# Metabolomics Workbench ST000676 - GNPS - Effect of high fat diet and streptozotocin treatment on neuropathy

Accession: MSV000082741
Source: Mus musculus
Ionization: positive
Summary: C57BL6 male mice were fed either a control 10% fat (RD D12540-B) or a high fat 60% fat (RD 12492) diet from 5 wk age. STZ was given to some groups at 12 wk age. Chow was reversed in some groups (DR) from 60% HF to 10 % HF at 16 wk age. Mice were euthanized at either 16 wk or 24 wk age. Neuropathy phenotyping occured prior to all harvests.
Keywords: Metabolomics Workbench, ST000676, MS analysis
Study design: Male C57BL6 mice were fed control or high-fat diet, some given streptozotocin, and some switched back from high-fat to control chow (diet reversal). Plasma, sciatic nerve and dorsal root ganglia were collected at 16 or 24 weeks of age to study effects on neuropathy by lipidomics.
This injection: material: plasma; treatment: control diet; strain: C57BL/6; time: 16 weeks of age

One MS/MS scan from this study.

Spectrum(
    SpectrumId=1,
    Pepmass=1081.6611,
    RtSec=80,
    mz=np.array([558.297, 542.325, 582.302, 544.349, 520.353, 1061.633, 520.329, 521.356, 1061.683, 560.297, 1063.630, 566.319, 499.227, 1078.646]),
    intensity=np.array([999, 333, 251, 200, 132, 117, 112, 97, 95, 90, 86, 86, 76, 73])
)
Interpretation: No annotation.
